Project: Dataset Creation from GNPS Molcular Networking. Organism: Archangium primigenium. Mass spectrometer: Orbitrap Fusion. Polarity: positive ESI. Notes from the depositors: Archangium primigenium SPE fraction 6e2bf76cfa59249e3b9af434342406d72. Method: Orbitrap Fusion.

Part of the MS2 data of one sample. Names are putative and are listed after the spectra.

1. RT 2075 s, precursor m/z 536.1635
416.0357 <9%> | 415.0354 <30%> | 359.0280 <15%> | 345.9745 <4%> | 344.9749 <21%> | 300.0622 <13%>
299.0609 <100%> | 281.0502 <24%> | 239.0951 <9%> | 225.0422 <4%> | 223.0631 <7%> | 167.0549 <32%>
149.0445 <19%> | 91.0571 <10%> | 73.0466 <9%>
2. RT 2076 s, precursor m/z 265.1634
247.1320 <37%> | 219.1376 <19%> | 219.0465 <28%> | 205.1218 <20%> | 177.0903 <35%> C11H13O2+ (CH12O4 lost) | 167.0547 <25%> C5H11O6+ (C7H14 lost)
152.0272 <32%> | 149.0957 <17%> C10H13O+ | 115.0750 <40%> C6H11O2+ | 101.0594 <39%> C5H9O2+ | 95.0853 <20%> C7H11+ | 89.0229 <21%> C3H5O3+
87.0437 <100%> C4H7O2+ | 81.0697 <17%> C6H9+ | 73.0282 <78%> C3H5O2+ | 71.0489 <19%> C4H7O+ | 59.0490 <79%> C3H7O+ | 57.0697 <26%> C4H9+
3. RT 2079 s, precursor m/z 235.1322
217.1580 <25%> | 217.1066 <7%> | 199.1477 <7%> | 189.1633 <9%> | 179.1425 <100%> C12H19O+ (C2O2 lost) | 179.1062 <18%> C11H15O2+ (C3H4O lost)
177.1270 <8%> C12H17O+ (C2H2O2 lost) | 175.1474 <9%> | 159.1163 <9%> C12H15+ (C2H4O3 lost) | 159.0647 <7%> | 147.1163 <12%> C11H15+ (C3H4O3 lost) | 145.1008 <7%> C11H13+ (C3H6O3 lost)
121.1008 <7%> C9H13+ | 119.0851 <8%> C9H11+ | 107.0851 <8%> C8H11+ | 101.0593 <33%> C5H9O2+ | 71.0489 <7%> C4H7O+ | 57.0697 <39%> C4H9+
4. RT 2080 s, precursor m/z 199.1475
199.1477 <22%> precursor | 181.1582 <10%> | 181.1216 <10%> | 157.1009 <11%> C12H13+ (C3H6 lost) | 125.0956 <9%> | 121.1008 <10%> C9H13+ (C6H6 lost)
111.1164 <97%> C8H15+ (C7H4 lost) | 111.0801 <9%> | 107.0852 <10%> C8H11+ (C7H8 lost) | 97.1008 <14%> C7H13+ | 95.0851 <9%> C7H11+ | 93.0695 <9%> C7H9+
83.0852 <27%> C6H11+ | 71.0489 <19%> | 69.0697 <100%> C5H9+ | 60.0442 <11%> | 57.0697 <38%> C4H9+ | 55.0541 <17%> C4H7+
5. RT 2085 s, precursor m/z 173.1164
155.1062 <28%> C9H15O2+ (H2O lost) | 155.0699 <17%> | 145.1008 <15%> | 131.0851 <20%> | 113.0593 <24%> C6H9O2+ (C3H8O lost) | 111.0437 <17%> C6H7O2+ (C3H10O lost)
109.1008 <20%> C8H13+ (CH2O2 + H2O lost) | 95.0852 <30%> C7H11+ (C2H6O3 lost) | 95.0488 <49%> C6H7O+ (C3H10O2 lost) | 93.0696 <18%> C7H9+ (C2H8O3 lost) | 85.0645 <12%> C5H9O+ (C4H8O2 lost) | 69.0697 <21%> C5H9+
67.0540 <100%> C5H7+ | 60.0442 <16%> | 59.0490 <16%> C3H7O+ | 57.0697 <16%> C4H9+ | 57.0333 <13%> C3H5O+ | 43.0177 <18%> C2H3O+
6. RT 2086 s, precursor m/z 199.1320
181.1581 <12%> | 181.1215 <10%> C11H17O2+ (H2O lost) | 181.0856 <9%> | 163.1476 <9%> | 157.1007 <11%> | 121.1007 <11%> C9H13+ (C2H6O3 lost)
111.1164 <94%> C8H15+ (C3H4O3 lost) | 111.0801 <9%> C7H11O+ (C4H8O2 lost) | 107.0852 <10%> C8H11+ (C3H8O3 lost) | 97.1008 <15%> C7H13+ | 93.0695 <9%> C7H9+ | 83.0852 <23%> C6H11+
81.0696 <9%> C6H9+ | 71.0489 <19%> C4H7O+ | 69.0696 <100%> C5H9+ | 60.0442 <13%> | 57.0697 <34%> C4H9+ | 55.0540 <14%> C4H7+
7. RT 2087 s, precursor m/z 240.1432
223.1169 <7%> C9H19O6+ (NH3 lost) | 221.1533 <8%> | 195.1221 <53%> C8H19O5+ (CH3NO lost) | 181.1218 <8%> | 177.1119 <7%> C8H17O4+ (CH5NO2 lost) | 137.0955 <7%>
133.0855 <48%> C6H13O3+ | 111.0800 <7%> C7H11O+ | 109.1008 <9%> C8H13+ | 107.0851 <9%> C8H11+ | 99.0436 <9%> C5H7O2+ | 95.0851 <10%> C7H11+
89.0594 <100%> C4H9O2+ | 81.0696 <7%> C6H9+ | 73.0281 <83%> C3H5O2+ | 71.0489 <9%> C4H7O+ | 69.0697 <7%> C5H9+ | 57.0697 <18%> C4H9+
8. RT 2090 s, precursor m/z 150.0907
135.1164 <83%> | 135.0800 <46%> | 125.0592 <53%> | 111.0800 <60%> C7H11O+ (C2HN lost) | 111.0437 <34%> | 109.1008 <76%>
109.0644 <64%> C7H9O+ (C2H3N lost) | 107.0851 <85%> C8H11+ (HNCO lost) | 97.0644 <59%> C6H9O+ (C3H3N lost) | 95.0852 <58%> C7H11+ (C2HNO lost) | 95.0488 <91%> C6H7O+ (C3H5N lost) | 93.0695 <91%> C7H9+ (C2H3NO lost)
83.0488 <50%> C5H7O+ (C4H5N lost) | 81.0696 <51%> C6H9+ (C3H3NO lost) | 71.0489 <49%> C4H7O+ (C5H5N lost) | 69.0697 <34%> C5H9+ (C4H3NO lost) | 59.0490 <50%> C3H7O+ (C6H5N lost) | 43.0177 <100%> C2H3O+

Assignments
1 (536.1635): Not annotated.
2 (265.1634): Ion formula C12H25O6+; adduct and structure open.
3 (235.1322): Ion formula C14H19O3+; adduct and structure open.
4 (199.1475): Ion formula C15H19+; adduct and structure open.
5 (173.1164): Ion formula C9H17O3+; adduct and structure open.
6 (199.1320): Ion formula C11H19O3+; adduct and structure open.
7 (240.1432): Ion formula C9H22NO6+; adduct and structure open.
8 (150.0907): Ion formula C9H12NO+; adduct and structure open.
